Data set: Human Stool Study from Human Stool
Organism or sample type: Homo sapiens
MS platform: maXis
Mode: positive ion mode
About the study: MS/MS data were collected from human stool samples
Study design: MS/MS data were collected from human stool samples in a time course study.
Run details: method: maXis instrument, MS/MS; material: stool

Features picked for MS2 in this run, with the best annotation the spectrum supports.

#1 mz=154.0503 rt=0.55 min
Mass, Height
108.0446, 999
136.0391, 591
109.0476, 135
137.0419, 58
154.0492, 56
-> C7H8NO3+; most likely C7H7NO3 as [M+H]+. No structure assigned.
Assigned peaks: 108.0446 C6H6NO+ (CH2O2 lost); 136.0391 C7H6NO2+ (H2O lost); 154.0492 precursor
Structure candidates for C7H7NO3 [M+H]+, most likely first: 5-Aminosalicylic acid, Nc1ccc(O)c(C(=O)O)c1 (0.28); O=C1C=CC(CO)=CC1=NO (0.10); 2-Amino-5-hydroxybenzoic acid, Nc1ccc(O)cc1C(=O)O (0.09); 3-Hydroxyanthranilic acid, Nc1c(O)cccc1C(=O)O (0.04); 3-aminosalicylic acid, Nc1cccc(C(=O)O)c1O (0.04); not listed (0.45)

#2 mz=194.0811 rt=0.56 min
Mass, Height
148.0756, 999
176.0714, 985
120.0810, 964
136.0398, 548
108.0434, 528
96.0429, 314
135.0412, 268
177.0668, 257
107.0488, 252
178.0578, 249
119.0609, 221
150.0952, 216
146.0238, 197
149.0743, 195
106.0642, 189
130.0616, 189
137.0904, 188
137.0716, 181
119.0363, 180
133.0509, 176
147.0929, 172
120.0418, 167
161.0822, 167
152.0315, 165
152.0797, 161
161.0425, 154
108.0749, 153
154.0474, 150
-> C10H12NO3+; most likely C10H11NO3 as [M+H]+. No structure assigned.
Assigned peaks: 96.0429 C5H6NO+ (C5H6O2 lost); 106.0642 C7H8N+ (C3H4O3 lost); 107.0488 C7H7O+ (C3H5NO2 lost); 108.0434 C6H6NO+ (C4H6O2 lost); 120.0810 C8H10N+ (C2H2O3 lost); 136.0398 C7H6NO2+ (C3H6O lost); 148.0756 C9H10NO+ (CH2O2 lost); 176.0714 C10H10NO2+ (H2O lost)

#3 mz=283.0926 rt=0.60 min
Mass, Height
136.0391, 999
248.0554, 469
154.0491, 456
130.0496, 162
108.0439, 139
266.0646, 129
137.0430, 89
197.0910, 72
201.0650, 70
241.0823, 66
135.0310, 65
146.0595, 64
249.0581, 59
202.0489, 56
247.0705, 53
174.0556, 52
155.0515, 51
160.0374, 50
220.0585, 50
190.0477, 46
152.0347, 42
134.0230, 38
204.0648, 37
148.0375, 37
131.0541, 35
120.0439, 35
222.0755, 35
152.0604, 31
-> C12H15N2O6+; most likely C12H14N2O6 as [M+H]+. No structure assigned. Likely class: Carboxylic acids and derivatives.
Assigned peaks: 108.0439 C6H6NO+; 130.0496 C5H8NO3+; 136.0391 C7H6NO2+; 146.0595 C9H8NO+; 152.0347 C7H6NO3+; 154.0491 C7H8NO3+; 160.0374 C9H6NO2+; 174.0556 C10H8NO2+; 190.0477 C10H8NO3+ (C2H7NO3 lost); 197.0910 C9H13N2O3+ (C3H2O3 lost); 201.0650 C11H9N2O2+ (CH6O4 lost); 202.0489 C11H8NO3+ (CH7NO3 lost); 220.0585 C11H10NO4+ (CH5NO2 lost); 241.0823 C10H13N2O5+ (C2H2O lost); 247.0705 C12H11N2O4+ (2 H2O lost); 248.0554 C12H10NO5+ (H2O + NH3 lost); 266.0646 C12H12NO6+ (NH3 lost)

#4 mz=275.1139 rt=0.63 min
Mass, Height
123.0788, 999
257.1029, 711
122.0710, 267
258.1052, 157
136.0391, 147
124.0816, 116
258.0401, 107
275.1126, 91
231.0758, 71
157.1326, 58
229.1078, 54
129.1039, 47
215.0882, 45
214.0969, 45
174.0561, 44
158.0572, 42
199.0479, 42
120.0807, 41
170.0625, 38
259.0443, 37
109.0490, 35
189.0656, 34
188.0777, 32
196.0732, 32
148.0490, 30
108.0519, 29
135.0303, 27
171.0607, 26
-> C13H15N4O3+; most likely C13H14N4O3 as [M+H]+. No structure assigned. Likely class: Benzene and substituted derivatives.
Assigned peaks: 120.0807 C8H10N+; 122.0710 C6H8N3+; 136.0391 C7H6NO2+; 199.0479 C11H7N2O2+ (C2H8N2O lost); 214.0969 C12H12N3O+ (CH3NO2 lost); 229.1078 C12H13N4O+ (CH2O2 lost); 231.0758 C12H11N2O3+ (CH4N2 lost); 257.1029 C13H13N4O2+ (H2O lost); 275.1126 precursor

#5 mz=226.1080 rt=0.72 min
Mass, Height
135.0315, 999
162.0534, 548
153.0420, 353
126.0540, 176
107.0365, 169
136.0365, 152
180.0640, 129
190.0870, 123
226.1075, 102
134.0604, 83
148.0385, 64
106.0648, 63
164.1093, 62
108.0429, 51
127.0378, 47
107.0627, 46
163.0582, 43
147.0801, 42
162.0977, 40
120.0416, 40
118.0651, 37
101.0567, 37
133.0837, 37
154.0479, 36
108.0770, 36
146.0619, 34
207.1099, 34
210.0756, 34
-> C11H16NO4+; most likely C11H15NO4 as [M+H]+. No structure assigned. Likely class: Benzene and substituted derivatives.
Assigned peaks: 106.0648 C7H8N+; 108.0429 C6H6NO+; 126.0540 C6H8NO2+; 127.0378 C6H7O3+ (C5H9NO lost); 134.0604 C8H8NO+ (C3H8O3 lost); 147.0801 C10H11O+ (CH5NO3 lost); 148.0385 C8H6NO2+ (C3H10O2 lost); 162.0534 C9H8NO2+ (C2H8O2 lost); 180.0640 C9H10NO3+ (C2H6O lost); 190.0870 C11H12NO2+ (2 H2O lost); 226.1075 precursor

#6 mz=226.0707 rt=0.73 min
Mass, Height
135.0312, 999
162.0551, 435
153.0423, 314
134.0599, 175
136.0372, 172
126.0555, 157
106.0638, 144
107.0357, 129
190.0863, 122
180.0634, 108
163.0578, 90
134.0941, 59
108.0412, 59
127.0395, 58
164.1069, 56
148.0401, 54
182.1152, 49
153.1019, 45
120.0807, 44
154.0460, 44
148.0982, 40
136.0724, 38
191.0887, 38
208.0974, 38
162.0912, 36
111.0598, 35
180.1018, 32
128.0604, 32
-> C10H12NO5+; most likely C10H11NO5 as [M+H]+. No structure assigned. Likely class: Carboxylic acids and derivatives.
Assigned peaks: 106.0638 C7H8N+; 120.0807 C8H10N+; 126.0555 C6H8NO2+; 127.0395 C6H7O3+ (C4H5NO2 lost); 134.0599 C8H8NO+ (C2H4O4 lost); 148.0401 C8H6NO2+ (C2H6O3 lost); 162.0551 C9H8NO2+ (CH2O2 + H2O lost); 180.0634 C9H10NO3+ (CH2O2 lost)
Structure candidates for C10H11NO5 [M+H]+, most likely first: CC(Nc1c(O)cccc1C(=O)O)C(=O)O (0.18); CC(Nc1cc(C(=O)O)ccc1O)C(=O)O (0.08); 5-[[(1S)-1-carboxyethyl]amino]-2-hydroxybenzoic acid, CC(Nc1ccc(O)c(C(=O)O)c1)C(=O)O (0.05); not listed (0.69)

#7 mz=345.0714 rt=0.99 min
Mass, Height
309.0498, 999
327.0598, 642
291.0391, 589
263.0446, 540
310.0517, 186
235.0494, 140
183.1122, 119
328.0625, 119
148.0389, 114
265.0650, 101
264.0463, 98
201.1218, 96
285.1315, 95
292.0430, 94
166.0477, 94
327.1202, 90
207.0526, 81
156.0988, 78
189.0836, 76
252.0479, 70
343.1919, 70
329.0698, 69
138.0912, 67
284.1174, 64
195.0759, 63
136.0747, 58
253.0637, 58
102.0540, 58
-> C16H13N2O7+; most likely C16H12N2O7 as [M+H]+. No structure assigned.
Assigned peaks: 148.0389 C8H6NO2+; 252.0479 C11H10NO6+ (C5H3NO lost); 309.0498 C16H9N2O5+ (2 H2O lost); 327.0598 C16H11N2O6+ (H2O lost)

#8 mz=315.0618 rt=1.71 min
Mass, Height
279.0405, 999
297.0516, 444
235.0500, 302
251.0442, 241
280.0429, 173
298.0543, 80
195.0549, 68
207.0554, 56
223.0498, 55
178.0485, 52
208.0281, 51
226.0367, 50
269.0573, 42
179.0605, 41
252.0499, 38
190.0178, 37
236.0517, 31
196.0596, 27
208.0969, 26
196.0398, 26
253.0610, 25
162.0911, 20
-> C15H11N2O6+; most likely C15H10N2O6 as [M+H]+. No structure assigned.
Assigned peaks: 178.0485 C9H8NO3+; 179.0605 C12H7N2+; 195.0549 C12H7N2O+; 207.0554 C13H7N2O+; 223.0498 C13H7N2O2+ (C2H4O4 lost); 297.0516 C15H9N2O5+ (H2O lost)

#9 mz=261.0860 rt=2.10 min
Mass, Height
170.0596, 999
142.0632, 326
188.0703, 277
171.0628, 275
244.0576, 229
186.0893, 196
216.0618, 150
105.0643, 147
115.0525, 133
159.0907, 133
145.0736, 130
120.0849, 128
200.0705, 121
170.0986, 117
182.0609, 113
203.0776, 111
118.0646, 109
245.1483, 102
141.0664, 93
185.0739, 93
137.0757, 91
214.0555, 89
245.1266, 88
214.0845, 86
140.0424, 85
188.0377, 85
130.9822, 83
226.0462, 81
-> Best ion formula, uncertain: C13H13N2O4+.
Assigned peaks: 115.0525 C9H7+; 118.0646 C8H8N+; 141.0664 C6H9N2O2+; 159.0907 C10H11N2+; 170.0596 C11H8NO+ (C2H5NO3 lost); 182.0609 C12H8NO+ (CH5NO3 lost); 186.0893 C12H12NO+ (CHNO3 lost); 188.0703 C11H10NO2+ (C2H3NO2 lost); 200.0705 C12H10NO2+ (CH3NO2 lost); 244.0576 C13H10NO4+ (NH3 lost)
Structure candidates for C13H12N2O4 [M+H]+, most likely first: O=C(O)C1Cc2c([nH]c3ccccc23)C(C(=O)O)N1 (0.21); not listed (0.79)

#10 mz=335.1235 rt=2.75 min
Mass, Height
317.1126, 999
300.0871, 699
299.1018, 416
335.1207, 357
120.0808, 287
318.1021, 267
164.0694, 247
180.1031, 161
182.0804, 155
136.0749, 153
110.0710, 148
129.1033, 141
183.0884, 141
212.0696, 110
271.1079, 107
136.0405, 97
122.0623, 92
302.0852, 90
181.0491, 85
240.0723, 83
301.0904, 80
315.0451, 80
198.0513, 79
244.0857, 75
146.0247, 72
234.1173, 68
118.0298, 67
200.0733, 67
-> The ion is C16H19N2O6+.
Assigned peaks: 120.0808 C8H10N+; 136.0749 C8H10NO+; 164.0694 C9H10NO2+; 181.0491 C9H9O4+; 182.0804 C9H12NO3+; 212.0696 C13H10NO2+; 271.1079 C15H15N2O3+ (CH2O2 + H2O lost); 299.1018 C16H15N2O4+ (2 H2O lost); 300.0871 C16H14NO5+ (H2O + NH3 lost); 317.1126 C16H17N2O5+ (H2O lost); 335.1207 precursor

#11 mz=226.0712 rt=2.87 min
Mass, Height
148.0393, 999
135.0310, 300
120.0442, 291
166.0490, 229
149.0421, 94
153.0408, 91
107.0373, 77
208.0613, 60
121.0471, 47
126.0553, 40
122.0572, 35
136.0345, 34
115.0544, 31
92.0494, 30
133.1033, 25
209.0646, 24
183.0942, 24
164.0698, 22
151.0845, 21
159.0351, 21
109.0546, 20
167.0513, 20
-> C10H12NO5+; most likely C10H11NO5 as [M+H]+. No structure assigned.
Assigned peaks: 120.0442 C7H6NO+; 126.0553 C6H8NO2+; 148.0393 C8H6NO2+ (C2H6O3 lost); 166.0490 C8H8NO3+ (C2H4O2 lost); 208.0613 C10H10NO4+ (H2O lost)
Structure candidates for C10H11NO5 [M+H]+, most likely first: O=C(O)CCNc1cc(C(=O)O)ccc1O (in silico) (0.17); not listed (0.83)

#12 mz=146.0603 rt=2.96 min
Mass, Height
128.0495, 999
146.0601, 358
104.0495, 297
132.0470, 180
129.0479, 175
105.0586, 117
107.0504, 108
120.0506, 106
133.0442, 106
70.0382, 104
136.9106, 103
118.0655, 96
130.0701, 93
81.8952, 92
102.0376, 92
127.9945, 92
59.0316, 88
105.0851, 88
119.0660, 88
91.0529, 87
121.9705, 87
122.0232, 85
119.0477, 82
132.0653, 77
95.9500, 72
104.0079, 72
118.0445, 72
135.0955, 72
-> The ion is C9H8NO+. Possibly formed in the source.
Assigned peaks: 91.0529 C7H7+ (C2HNO lost); 104.0495 C7H6N+ (C2H2O lost); 118.0655 C8H8N+ (CO lost); 119.0477 C8H7O+ (HCN lost); 128.0495 C9H6N+ (H2O lost); 146.0601 precursor

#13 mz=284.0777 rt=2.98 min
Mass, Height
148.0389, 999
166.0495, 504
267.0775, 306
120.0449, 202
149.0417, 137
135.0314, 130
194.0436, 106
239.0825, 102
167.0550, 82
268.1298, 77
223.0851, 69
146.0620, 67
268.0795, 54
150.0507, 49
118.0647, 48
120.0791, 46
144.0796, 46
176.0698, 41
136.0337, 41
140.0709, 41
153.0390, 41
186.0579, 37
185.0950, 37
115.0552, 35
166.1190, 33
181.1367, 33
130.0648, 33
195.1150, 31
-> C12H14NO7+; most likely C12H13NO7 as [M+H]+. No structure assigned.
Assigned peaks: 118.0647 C8H8N+; 120.0449 C7H6NO+; 120.0791 C8H10N+; 140.0709 C7H10NO2+; 144.0796 C10H10N+; 148.0389 C8H6NO2+; 153.0390 C4H9O6+; 166.0495 C8H8NO3+; 176.0698 C10H10NO2+; 194.0436 C9H8NO4+ (C3H6O3 lost)

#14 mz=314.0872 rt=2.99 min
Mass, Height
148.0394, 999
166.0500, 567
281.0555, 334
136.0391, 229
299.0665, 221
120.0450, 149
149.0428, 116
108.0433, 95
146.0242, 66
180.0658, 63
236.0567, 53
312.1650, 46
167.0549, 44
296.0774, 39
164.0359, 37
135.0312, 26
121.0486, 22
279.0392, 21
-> C13H16NO8+; most likely C13H15NO8 as [M+H]+. No structure assigned.
Assigned peaks: 108.0433 C6H6NO+; 120.0450 C7H6NO+; 136.0391 C7H6NO2+; 148.0394 C8H6NO2+; 166.0500 C8H8NO3+; 180.0658 C9H10NO3+
Structure candidates for C13H15NO8 [M+H]+, most likely first: CC(O)(CC(Nc1cc(C(=O)O)ccc1O)C(=O)O)C(=O)O (0.18); O=CC(O)C(O)C(O)C(=O)CNc1c(O)cccc1C(=O)O (in silico) (0.03); not listed (0.79)

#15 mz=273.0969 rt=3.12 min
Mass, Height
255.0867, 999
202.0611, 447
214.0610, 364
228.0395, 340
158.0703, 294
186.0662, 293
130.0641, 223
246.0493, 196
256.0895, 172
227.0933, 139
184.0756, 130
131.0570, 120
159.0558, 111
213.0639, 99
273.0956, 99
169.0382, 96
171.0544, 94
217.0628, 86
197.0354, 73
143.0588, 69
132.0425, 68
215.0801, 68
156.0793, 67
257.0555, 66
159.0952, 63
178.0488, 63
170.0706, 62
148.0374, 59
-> C13H13N4O3+; most likely C13H12N4O3 as [M+H]+. No structure assigned.
Assigned peaks: 130.0641 C9H8N+; 143.0588 C9H7N2+; 156.0793 C11H10N+; 158.0703 C9H8N3+; 159.0558 C9H7N2O+; 170.0706 C10H8N3+; 171.0544 C10H7N2O+; 178.0488 C9H8NO3+ (C4H5N3 lost); 184.0756 C12H10NO+ (CH3N3O2 lost); 186.0662 C10H8N3O+ (C3H5NO2 lost); 202.0611 C10H8N3O2+ (C3H5NO lost); 213.0639 C12H9N2O2+ (CH4N2O lost); 214.0610 C11H8N3O2+ (C2H5NO lost); 215.0801 C12H11N2O2+ (CH2N2O lost); 227.0933 C12H11N4O+ (CH2O2 lost); 228.0395 C11H6N3O3+ (C2H7N lost); 255.0867 C13H11N4O2+ (H2O lost); 273.0956 precursor

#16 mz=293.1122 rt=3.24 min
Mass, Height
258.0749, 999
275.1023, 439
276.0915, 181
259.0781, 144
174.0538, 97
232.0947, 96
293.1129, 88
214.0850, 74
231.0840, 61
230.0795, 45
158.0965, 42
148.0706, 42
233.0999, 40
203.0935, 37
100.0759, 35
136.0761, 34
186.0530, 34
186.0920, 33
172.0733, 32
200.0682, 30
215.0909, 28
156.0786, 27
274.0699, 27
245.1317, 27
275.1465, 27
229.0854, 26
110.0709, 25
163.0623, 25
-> The ion is C14H17N2O5+.
Assigned peaks: 158.0965 C11H12N+; 174.0538 C10H8NO2+; 214.0850 C13H12NO2+ (CH5NO3 lost); 230.0795 C13H12NO3+ (CH5NO2 lost); 232.0947 C13H14NO3+ (CH3NO2 lost); 258.0749 C14H12NO4+ (H2O + NH3 lost); 275.1023 C14H15N2O4+ (H2O lost); 293.1129 precursor

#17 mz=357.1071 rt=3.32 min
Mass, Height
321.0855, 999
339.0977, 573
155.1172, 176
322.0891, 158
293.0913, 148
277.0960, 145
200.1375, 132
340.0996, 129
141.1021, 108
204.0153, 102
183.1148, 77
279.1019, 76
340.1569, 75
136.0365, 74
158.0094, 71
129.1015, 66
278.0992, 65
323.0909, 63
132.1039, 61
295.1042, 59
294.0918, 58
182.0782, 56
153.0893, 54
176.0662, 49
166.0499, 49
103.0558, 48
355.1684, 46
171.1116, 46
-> C18H17N2O6+; most likely C18H16N2O6 as [M+H]+. No structure assigned.
Assigned peaks: 166.0499 C8H8NO3+; 183.1148 C14H15+; 277.0960 C17H13N2O2+ (CH4O4 lost); 293.0913 C17H13N2O3+ (CH2O2 + H2O lost); 321.0855 C18H13N2O4+ (2 H2O lost); 339.0977 C18H15N2O5+ (H2O lost)
Structure candidates for C18H16N2O6 [M+H]+, most likely first: minocromil, CCCc1c2nc(C(=O)O)cc(NC)c2cc2c(=O)cc(C(=O)O)oc12 (0.06); CC1(C)C=Cc2cc(-c3c(C(=O)O)c(N)[nH]c(=O)c3C(=O)O)ccc2O1 (0.03); CCCCc1cc2c(=O)cc(C(=O)O)[nH]c2c2c(=O)cc(C(=O)O)[nH]c12 (0.03); not listed (0.88)

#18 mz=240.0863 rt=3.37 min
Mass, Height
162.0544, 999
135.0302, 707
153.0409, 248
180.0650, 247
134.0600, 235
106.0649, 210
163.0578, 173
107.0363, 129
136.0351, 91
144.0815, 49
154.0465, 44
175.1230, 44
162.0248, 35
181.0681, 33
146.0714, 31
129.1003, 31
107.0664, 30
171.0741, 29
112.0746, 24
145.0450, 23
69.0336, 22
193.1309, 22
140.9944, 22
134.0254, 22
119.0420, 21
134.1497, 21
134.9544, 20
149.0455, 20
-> C11H14NO5+; most likely C11H13NO5 as [M+H]+. No structure assigned. Likely class: Carboxylic acids and derivatives.
Assigned peaks: 106.0649 C7H8N+; 134.0600 C8H8NO+; 144.0815 C10H10N+ (CH4O5 lost); 162.0544 C9H8NO2+ (C2H6O3 lost); 180.0650 C9H10NO3+ (C2H4O2 lost)

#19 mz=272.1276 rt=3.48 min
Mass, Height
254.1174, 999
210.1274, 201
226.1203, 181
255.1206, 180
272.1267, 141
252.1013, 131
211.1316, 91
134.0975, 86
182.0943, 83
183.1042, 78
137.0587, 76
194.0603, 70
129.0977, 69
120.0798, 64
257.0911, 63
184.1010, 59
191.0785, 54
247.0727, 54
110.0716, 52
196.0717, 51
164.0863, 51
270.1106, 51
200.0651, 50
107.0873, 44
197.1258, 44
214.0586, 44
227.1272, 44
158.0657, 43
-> C16H18NO3+; most likely C16H17NO3 as [M+H]+. No structure assigned.
Assigned peaks: 120.0798 C8H10N+; 137.0587 C8H9O2+; 182.0943 C13H12N+ (C3H6O3 lost); 194.0603 C13H8NO+ (C3H10O2 lost); 210.1274 C15H16N+ (CH2O3 lost); 226.1203 C15H16NO+ (CH2O2 lost); 254.1174 C16H16NO2+ (H2O lost); 272.1267 precursor

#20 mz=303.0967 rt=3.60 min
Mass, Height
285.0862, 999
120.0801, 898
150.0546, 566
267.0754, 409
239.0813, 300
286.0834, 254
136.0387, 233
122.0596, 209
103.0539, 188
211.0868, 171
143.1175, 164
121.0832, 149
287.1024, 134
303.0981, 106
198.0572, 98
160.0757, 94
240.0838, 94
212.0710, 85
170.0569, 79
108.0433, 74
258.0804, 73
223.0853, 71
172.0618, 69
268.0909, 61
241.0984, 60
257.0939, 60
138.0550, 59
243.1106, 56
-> C15H15N2O5+; most likely C15H14N2O5 as [M+H]+. No structure assigned.
Assigned peaks: 103.0539 C8H7+; 108.0433 C6H6NO+; 120.0801 C8H10N+; 122.0596 C7H8NO+; 136.0387 C7H6NO2+; 138.0550 C7H8NO2+; 150.0546 C8H8NO2+; 160.0757 C10H10NO+; 211.0868 C13H11N2O+ (C2H4O4 lost); 212.0710 C13H10NO2+ (C2H5NO3 lost); 223.0853 C14H11N2O+ (CH4O4 lost); 239.0813 C14H11N2O2+ (CH2O2 + H2O lost); 241.0984 C14H13N2O2+ (CH2O3 lost); 267.0754 C15H11N2O3+ (2 H2O lost); 285.0862 C15H13N2O4+ (H2O lost); 303.0981 precursor

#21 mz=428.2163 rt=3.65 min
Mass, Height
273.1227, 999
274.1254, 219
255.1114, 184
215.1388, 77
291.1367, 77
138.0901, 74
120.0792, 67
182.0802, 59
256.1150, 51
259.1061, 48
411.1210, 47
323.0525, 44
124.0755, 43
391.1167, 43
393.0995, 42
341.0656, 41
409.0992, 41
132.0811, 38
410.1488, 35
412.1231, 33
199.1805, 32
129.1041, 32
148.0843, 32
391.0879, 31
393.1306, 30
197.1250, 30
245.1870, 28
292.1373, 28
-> The ion is C23H30N3O5+.
Assigned peaks: 120.0792 C8H10N+; 124.0755 C7H10NO+; 138.0901 C8H12NO+; 182.0802 C9H12NO3+; 215.1388 C10H19N2O3+; 255.1114 C15H15N2O2+; 259.1061 C14H15N2O3+; 273.1227 C15H17N2O3+; 291.1367 C20H19O2+

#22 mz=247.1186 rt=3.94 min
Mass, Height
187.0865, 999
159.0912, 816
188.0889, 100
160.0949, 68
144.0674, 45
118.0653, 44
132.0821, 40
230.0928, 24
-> Level 3: related to the [M+H]+ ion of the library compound, Nc1nc(O)c(Cc2c[nH]c3ccccc23)o1, with +H3N (+17.0265 Da). (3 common, 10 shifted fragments) That gives C12H15N4O2+. The scaffold is a hypothesis.
Assigned peaks: 118.0653 C8H8N+; 159.0912 C10H11N2+ (C2H4N2O2 lost); 187.0865 C11H11N2O+ (CH4N2O lost); 230.0928 C12H12N3O2+ (NH3 lost)
